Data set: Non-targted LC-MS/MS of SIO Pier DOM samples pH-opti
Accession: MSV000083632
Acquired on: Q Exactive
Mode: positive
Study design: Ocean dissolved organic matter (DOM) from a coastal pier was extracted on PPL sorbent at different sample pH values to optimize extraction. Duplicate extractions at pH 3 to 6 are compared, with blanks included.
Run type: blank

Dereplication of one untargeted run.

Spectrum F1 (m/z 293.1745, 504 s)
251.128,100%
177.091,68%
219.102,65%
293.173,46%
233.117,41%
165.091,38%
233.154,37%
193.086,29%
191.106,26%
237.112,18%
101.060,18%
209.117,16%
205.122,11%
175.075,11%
The ion is C17H25O4+. Estimated probability 0.99.
Annotated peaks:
101.060 C5H9O2+
165.091 C10H13O2+
175.075 C11H11O2+
177.091 C11H13O2+
191.106 C12H15O2+
193.086 C11H13O3+
205.122 C13H17O2+ (C4H8O2 lost)
209.117 C12H17O3+ (C5H8O lost)
219.102 C13H15O3+ (C4H10O lost)
233.117 C14H17O3+ (C3H8O lost)
233.154 C15H21O2+ (C2H4O2 lost)
237.112 C13H17O4+ (C4H8 lost)
251.128 C14H19O4+ (C3H6 lost)
293.173 C17H25O4+ (precursor)

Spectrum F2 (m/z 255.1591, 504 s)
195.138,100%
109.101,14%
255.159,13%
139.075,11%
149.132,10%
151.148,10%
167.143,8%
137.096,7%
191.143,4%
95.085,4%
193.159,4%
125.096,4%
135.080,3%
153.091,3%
The ion is C14H23O4+. Estimated probability 0.99.
Annotated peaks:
95.085 C7H11+
109.101 C8H13+
137.096 C9H13O+
139.075 C8H11O2+
149.132 C11H17+
151.148 C11H19+
167.143 C11H19O+ (C3H4O3 lost)
191.143 C13H19O+ (CH2O2 + H2O lost)
195.138 C12H19O2+ (C2H4O2 lost)
255.159 C14H23O4+ (precursor)

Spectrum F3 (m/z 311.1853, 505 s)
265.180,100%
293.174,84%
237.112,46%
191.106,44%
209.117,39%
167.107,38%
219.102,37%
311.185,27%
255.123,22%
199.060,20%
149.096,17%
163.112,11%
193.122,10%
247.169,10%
The ion is C17H27O5+. Estimated probability 0.94.
Annotated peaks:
149.096 C10H13O+
163.112 C11H15O+
167.107 C10H15O2+
191.106 C12H15O2+
193.122 C12H17O2+
199.060 C9H11O5+
209.117 C12H17O3+
237.112 C13H17O4+ (C4H10O lost)
247.169 C16H23O2+ (CH2O2 + H2O lost)
255.123 C13H19O5+ (C4H8 lost)
265.180 C16H25O3+ (CH2O2 lost)
293.174 C17H25O4+ (H2O lost)
311.185 C17H27O5+ (precursor)

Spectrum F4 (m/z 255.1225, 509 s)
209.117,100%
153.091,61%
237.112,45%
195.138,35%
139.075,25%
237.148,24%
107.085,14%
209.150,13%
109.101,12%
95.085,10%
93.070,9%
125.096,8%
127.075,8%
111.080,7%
The ion is C13H19O5+. Estimated probability 0.96.
Annotated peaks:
93.070 C7H9+
95.085 C7H11+
107.085 C8H11+
109.101 C8H13+
111.080 C7H11O+
125.096 C8H13O+
127.075 C7H11O2+
139.075 C8H11O2+
153.091 C9H13O2+
209.117 C12H17O3+ (CH2O2 lost)
237.112 C13H17O4+ (H2O lost)

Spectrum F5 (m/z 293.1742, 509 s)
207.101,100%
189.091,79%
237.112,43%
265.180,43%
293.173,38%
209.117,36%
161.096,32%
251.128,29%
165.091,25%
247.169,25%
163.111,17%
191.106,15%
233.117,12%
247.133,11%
The ion is C17H25O4+. Estimated probability 0.96.
Annotated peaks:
161.096 C11H13O+
163.111 C11H15O+
165.091 C10H13O2+
189.091 C12H13O2+
191.106 C12H15O2+
207.101 C12H15O3+ (C5H10O lost)
209.117 C12H17O3+ (C5H8O lost)
233.117 C14H17O3+ (C3H8O lost)
237.112 C13H17O4+ (C4H8 lost)
247.133 C15H19O3+ (C2H6O lost)
247.169 C16H23O2+ (CH2O2 lost)
251.128 C14H19O4+ (C3H6 lost)
265.180 C16H25O3+ (CO lost)
293.173 C17H25O4+ (precursor)
